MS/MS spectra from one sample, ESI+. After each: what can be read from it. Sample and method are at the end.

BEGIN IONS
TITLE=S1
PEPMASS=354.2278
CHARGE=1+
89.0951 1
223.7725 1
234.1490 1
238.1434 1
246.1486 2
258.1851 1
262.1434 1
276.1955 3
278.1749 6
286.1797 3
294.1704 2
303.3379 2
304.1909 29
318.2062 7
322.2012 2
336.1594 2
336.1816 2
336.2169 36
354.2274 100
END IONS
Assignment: Ion C19H32NO5+, likely [M+H]+ of C19H31NO5; structure open. Confidence 0.98. Observed at 442 s.
Annotated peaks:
354.2274 = precursor
336.2169 = C19H30NO4+ (loss of H2O)
322.2012 = C18H28NO4+ (loss of CH4O)
318.2062 = C19H28NO3+ (loss of 2 H2O)
304.1909 = C18H26NO3+ (loss of CH6O2)
294.1704 = C16H24NO4+ (loss of C3H8O)

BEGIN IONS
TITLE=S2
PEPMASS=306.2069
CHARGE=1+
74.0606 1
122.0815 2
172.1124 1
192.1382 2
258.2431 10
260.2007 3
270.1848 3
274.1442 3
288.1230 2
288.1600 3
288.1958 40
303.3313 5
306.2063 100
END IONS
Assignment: Composition C18H28NO3+; not identified further. Confidence 1.00. Observed at 444 s.
Annotated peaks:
306.2063 = precursor
288.1958 = C18H26NO2+ (loss of H2O)
192.1382 = C12H18NO+
122.0815 = C4H12NO3+

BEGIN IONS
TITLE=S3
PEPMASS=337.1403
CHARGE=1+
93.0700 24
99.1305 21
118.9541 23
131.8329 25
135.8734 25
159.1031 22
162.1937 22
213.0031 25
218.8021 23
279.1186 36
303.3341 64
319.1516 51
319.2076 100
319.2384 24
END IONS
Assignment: Unknown. Observed at 449 s.

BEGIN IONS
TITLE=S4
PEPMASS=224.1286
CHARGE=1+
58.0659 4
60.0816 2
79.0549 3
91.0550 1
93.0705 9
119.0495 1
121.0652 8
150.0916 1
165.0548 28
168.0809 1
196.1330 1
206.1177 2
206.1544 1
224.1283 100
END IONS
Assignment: Composition C12H18NO3+; not identified further. Confidence 1.00. Observed at 466 s.
Annotated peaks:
224.1283 = precursor
206.1177 = C12H16NO2+ (loss of H2O)
165.0548 = C9H9O3+ (loss of C3H9N)
121.0652 = C8H9O+
119.0495 = C8H7O+
93.0705 = C7H9+
79.0549 = C6H7+
60.0816 = C3H10N+
58.0659 = C3H8N+

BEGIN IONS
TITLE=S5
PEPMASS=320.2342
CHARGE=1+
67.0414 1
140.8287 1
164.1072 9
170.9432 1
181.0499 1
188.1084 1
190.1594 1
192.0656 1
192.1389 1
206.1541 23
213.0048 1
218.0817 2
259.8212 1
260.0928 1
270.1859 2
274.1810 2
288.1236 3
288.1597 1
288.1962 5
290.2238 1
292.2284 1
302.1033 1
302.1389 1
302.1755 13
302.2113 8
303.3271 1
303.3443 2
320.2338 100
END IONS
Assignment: No confident match or formula. Observed at 469 s.

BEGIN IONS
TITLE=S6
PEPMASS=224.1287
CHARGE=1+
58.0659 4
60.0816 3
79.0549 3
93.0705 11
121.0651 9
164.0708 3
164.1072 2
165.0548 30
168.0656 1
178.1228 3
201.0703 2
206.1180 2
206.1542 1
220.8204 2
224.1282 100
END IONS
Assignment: Composition C12H18NO3+; not identified further. Confidence 1.00. Observed at 474 s.
Annotated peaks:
224.1282 = precursor
206.1180 = C12H16NO2+ (loss of H2O)
178.1228 = C11H16NO+ (loss of CH2O2)
165.0548 = C9H9O3+ (loss of C3H9N)
164.1072 = C10H14NO+ (loss of C2H4O2)
164.0708 = C9H10NO2+ (loss of C3H8O)
121.0651 = C8H9O+
93.0705 = C7H9+
79.0549 = C6H7+
60.0816 = C3H10N+
58.0659 = C3H8N+

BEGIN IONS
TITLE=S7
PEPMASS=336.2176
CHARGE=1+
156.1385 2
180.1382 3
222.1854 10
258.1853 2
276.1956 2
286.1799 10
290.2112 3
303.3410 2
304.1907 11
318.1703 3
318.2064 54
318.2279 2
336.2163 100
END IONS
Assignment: Ion C19H30NO4+, likely [M+H]+ of C19H29NO4; structure open. Confidence 0.92. Observed at 478 s.
Annotated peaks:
336.2163 = precursor
318.2064 = C19H28NO3+ (loss of H2O)
304.1907 = C18H26NO3+ (loss of CH4O)
222.1854 = C14H24NO+
180.1382 = C11H18NO+
Structure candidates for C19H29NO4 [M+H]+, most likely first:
methyl 7-[5-(3-oxooct-1-enyl)-1,3-oxazol-4-yl]heptanoate, CCCCCC(=O)C=Cc1ocnc1CCCCCCC(=O)OC: 5%
4-[(11-methoxy-11-oxoundecyl)amino]benzoic acid, COC(=O)CCCCCCCCCCNc1ccc(C(=O)O)cc1: 4%
COC(=O)c1ccc(CCCCCCCCCCCC(=O)O)cn1 (in silico): 4%
COC1CCC2CC3N(C)CCC45C(OC1C24)C(=O)CC(C)C35O: 4%
none of these: 83%

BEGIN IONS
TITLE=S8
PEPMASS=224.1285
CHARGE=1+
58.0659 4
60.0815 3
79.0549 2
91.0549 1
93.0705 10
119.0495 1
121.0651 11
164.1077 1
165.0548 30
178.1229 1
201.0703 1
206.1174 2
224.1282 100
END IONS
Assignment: Composition C12H18NO3+; not identified further. Confidence 1.00. Observed at 485 s.
Annotated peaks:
224.1282 = precursor
206.1174 = C12H16NO2+ (loss of H2O)
178.1229 = C11H16NO+ (loss of CH2O2)
165.0548 = C9H9O3+ (loss of C3H9N)
121.0651 = C8H9O+
93.0705 = C7H9+
79.0549 = C6H7+
60.0815 = C3H10N+
58.0659 = C3H8N+

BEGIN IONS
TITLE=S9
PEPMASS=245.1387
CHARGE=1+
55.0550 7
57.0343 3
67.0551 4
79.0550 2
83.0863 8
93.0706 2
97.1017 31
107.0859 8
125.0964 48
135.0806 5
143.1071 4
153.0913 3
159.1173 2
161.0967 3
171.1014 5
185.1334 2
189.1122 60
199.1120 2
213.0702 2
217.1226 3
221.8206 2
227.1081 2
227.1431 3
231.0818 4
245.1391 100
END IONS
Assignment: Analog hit: Diethyl 2-methyl-3-oxosuccinate | CCOC(=O)C(=O)C(C)C(=O)OCC | [M+H]+ | delta +42.0470 | +C3H6. (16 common, 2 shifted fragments) Ion C12H21O5+, neutral C12H20O5. The link is tentative. Observed at 489 s.
Annotated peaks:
245.1391 = precursor
189.1122 = C9H17O4+ (loss of C3H4O)
171.1014 = C9H15O3+ (loss of C3H6O2)
161.0967 = C11H13O+ (loss of CH8O4)
153.0913 = C9H13O2+ (loss of C3H8O3)
135.0806 = C9H11O+
125.0964 = C8H13O+
107.0859 = C8H11+
97.1017 = C7H13+
93.0706 = C7H9+
83.0863 = C6H11+
79.0550 = C6H7+
67.0551 = C5H7+
57.0343 = C3H5O+
55.0550 = C4H7+

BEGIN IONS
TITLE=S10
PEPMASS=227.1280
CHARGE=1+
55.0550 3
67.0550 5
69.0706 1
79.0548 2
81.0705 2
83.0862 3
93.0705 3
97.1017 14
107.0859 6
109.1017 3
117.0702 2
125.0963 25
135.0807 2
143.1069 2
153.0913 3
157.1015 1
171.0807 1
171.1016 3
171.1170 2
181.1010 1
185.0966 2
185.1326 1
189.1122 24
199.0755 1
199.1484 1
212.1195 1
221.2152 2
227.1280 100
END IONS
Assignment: Composition C12H19O4+; not identified further. Confidence 0.99. Observed at 490 s.
Annotated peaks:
227.1280 = precursor
189.1122 = C9H17O4+ (loss of C3H2)
171.1016 = C9H15O3+ (loss of C3H4O)
153.0913 = C9H13O2+ (loss of C3H6O2)
143.1069 = C8H15O2+ (loss of C4H4O2)
135.0807 = C9H11O+ (loss of C3H8O3)
125.0963 = C8H13O+
117.0702 = C9H9+
109.1017 = C8H13+
107.0859 = C8H11+
97.1017 = C7H13+
93.0705 = C7H9+
83.0862 = C6H11+
81.0705 = C6H9+
79.0548 = C6H7+
67.0550 = C5H7+
55.0550 = C4H7+

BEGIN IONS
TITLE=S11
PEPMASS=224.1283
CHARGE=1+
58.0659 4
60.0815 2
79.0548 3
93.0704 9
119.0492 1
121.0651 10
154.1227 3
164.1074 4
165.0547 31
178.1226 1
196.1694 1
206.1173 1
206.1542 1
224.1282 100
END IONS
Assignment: Composition C12H18NO3+; not identified further. Confidence 1.00. Observed at 492 s.
Annotated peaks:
224.1282 = precursor
206.1173 = C12H16NO2+ (loss of H2O)
178.1226 = C11H16NO+ (loss of CH2O2)
165.0547 = C9H9O3+ (loss of C3H9N)
164.1074 = C10H14NO+ (loss of C2H4O2)
154.1227 = C9H16NO+ (loss of C3H2O2)
121.0651 = C8H9O+
93.0704 = C7H9+
79.0548 = C6H7+
60.0815 = C3H10N+
58.0659 = C3H8N+

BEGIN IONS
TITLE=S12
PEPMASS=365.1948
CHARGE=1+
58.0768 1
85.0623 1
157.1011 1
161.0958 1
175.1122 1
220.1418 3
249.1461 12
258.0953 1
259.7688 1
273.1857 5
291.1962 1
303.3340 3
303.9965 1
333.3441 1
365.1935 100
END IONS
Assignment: Unassigned. Observed at 495 s.

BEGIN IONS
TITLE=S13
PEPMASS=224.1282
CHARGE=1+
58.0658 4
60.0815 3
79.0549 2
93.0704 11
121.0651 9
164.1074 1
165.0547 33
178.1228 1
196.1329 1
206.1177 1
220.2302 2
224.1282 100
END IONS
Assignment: Composition C12H18NO3+; not identified further. Confidence 1.00. Observed at 500 s.
Annotated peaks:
224.1282 = precursor
165.0547 = C9H9O3+ (loss of C3H9N)
121.0651 = C8H9O+
93.0704 = C7H9+
79.0549 = C6H7+
60.0815 = C3H10N+
58.0658 = C3H8N+

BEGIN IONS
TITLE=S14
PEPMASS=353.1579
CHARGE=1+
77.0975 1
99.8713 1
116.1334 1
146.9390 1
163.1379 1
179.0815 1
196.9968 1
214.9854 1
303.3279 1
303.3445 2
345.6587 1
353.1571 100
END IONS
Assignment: Unknown. Observed at 504 s.

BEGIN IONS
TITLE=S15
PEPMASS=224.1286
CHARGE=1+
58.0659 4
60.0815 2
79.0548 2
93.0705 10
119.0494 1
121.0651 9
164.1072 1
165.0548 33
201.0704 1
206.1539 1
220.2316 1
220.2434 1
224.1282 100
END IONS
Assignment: Composition C12H18NO3+; not identified further. Confidence 1.00. Observed at 507 s.
Annotated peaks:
224.1282 = precursor
165.0548 = C9H9O3+ (loss of C3H9N)
164.1072 = C10H14NO+ (loss of C2H4O2)
121.0651 = C8H9O+
93.0705 = C7H9+
79.0548 = C6H7+
60.0815 = C3H10N+
58.0659 = C3H8N+

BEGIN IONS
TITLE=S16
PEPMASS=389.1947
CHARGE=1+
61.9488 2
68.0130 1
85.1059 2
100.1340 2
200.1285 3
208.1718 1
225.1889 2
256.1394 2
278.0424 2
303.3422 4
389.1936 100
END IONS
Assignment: No annotation. Observed at 510 s.

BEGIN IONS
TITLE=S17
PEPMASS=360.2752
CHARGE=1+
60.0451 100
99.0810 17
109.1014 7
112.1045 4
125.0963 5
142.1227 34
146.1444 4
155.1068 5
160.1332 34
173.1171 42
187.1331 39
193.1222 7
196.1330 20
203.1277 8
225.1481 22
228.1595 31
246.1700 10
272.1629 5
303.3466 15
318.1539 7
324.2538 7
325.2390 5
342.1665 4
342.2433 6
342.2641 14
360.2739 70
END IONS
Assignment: Ion C19H38NO5+, likely [M+H]+ of C19H37NO5; structure open. Confidence 0.84. Observed at 518 s.
Annotated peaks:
360.2739 = precursor
342.2641 = C19H36NO4+ (loss of H2O)
325.2390 = C19H33O4+ (loss of H2O + NH3)
324.2538 = C19H34NO3+ (loss of 2 H2O)
246.1700 = C12H24NO4+
228.1595 = C12H22NO3+
203.1277 = C10H19O4+
196.1330 = C11H18NO2+
193.1222 = C12H17O2+
187.1331 = C10H19O3+
173.1171 = C9H17O3+
160.1332 = C8H18NO2+
155.1068 = C9H15O2+
142.1227 = C8H16NO+
125.0963 = C8H13O+
109.1014 = C8H13+
99.0810 = C6H11O+
60.0451 = C2H6NO+

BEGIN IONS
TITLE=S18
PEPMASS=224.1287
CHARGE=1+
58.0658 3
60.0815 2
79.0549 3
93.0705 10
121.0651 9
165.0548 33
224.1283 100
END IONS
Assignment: Composition C12H18NO3+; not identified further. Confidence 1.00. Observed at 523 s.
Annotated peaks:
224.1283 = precursor
165.0548 = C9H9O3+ (loss of C3H9N)
121.0651 = C8H9O+
93.0705 = C7H9+
79.0549 = C6H7+
60.0815 = C3H10N+
58.0658 = C3H8N+

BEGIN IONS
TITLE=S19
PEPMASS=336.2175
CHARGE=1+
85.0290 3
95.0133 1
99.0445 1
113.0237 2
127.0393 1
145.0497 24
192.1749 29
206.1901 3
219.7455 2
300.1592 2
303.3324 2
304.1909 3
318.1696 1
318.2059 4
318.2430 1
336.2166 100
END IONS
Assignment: Best ion formula, uncertain: C19H30NO4+. Confidence 0.65. Observed at 525 s.
Annotated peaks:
336.2166 = precursor
304.1909 = C18H26NO3+ (loss of CH4O)
206.1901 = C14H24N+
192.1749 = C13H22N+
145.0497 = C6H9O4+
127.0393 = C6H7O3+
113.0237 = C5H5O3+
99.0445 = C5H7O2+
95.0133 = C5H3O2+
85.0290 = C4H5O2+

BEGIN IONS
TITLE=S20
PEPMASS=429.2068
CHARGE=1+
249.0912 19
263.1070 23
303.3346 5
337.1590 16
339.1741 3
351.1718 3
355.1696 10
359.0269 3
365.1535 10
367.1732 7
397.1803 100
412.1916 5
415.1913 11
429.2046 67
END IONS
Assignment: Unknown. Observed at 532 s.

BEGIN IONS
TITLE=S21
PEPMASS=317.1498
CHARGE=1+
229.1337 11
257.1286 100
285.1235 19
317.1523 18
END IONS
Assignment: Ion C17H21N2O4+, likely [M+H]+ of C17H20N2O4; structure open. Confidence 0.81. Observed at 532 s.
Annotated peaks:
317.1523 = precursor
285.1235 = C16H17N2O3+ (loss of CH4O)
257.1286 = C15H17N2O2+ (loss of C2H4O2)
229.1337 = C14H17N2O+ (loss of C3H4O3)

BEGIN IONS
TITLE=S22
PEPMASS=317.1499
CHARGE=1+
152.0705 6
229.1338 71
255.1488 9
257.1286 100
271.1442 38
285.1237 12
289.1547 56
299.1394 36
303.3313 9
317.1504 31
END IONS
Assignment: Ion C17H21N2O4+, likely [M+H]+ of C17H20N2O4; structure open. Likely class: Tetrapyrroles and derivatives. Confidence 0.85. Observed at 538 s.
Annotated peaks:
317.1504 = precursor
299.1394 = C17H19N2O3+ (loss of H2O)
289.1547 = C16H21N2O3+ (loss of CO)
285.1237 = C16H17N2O3+ (loss of CH4O)
271.1442 = C16H19N2O2+ (loss of CH2O2)
257.1286 = C15H17N2O2+ (loss of C2H4O2)
229.1338 = C14H17N2O+ (loss of C3H4O3)
152.0705 = C8H10NO2+
Structure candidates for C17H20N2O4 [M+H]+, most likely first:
CCC1=C(C)C(=O)NC1=Cc1[nH]c(C=O)c(CCC(=O)O)c1C (in silico): 11%
CCC1=C(C)C(=Cc2[nH]c(C=O)c(CCC(=O)O)c2C)NC1=O (in silico): 5%
none of these: 84%

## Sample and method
Listed for the study as a whole: Synechococcus, environmental samples
Acquired on: Orbitrap QExactive HF
Preparation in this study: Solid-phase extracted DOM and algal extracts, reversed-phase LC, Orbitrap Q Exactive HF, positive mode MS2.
Sample: material: algal extract
Title: DOM Interlab-LCMS 2021 - lab15
Keywords: DOM, Interlab Study
Accession: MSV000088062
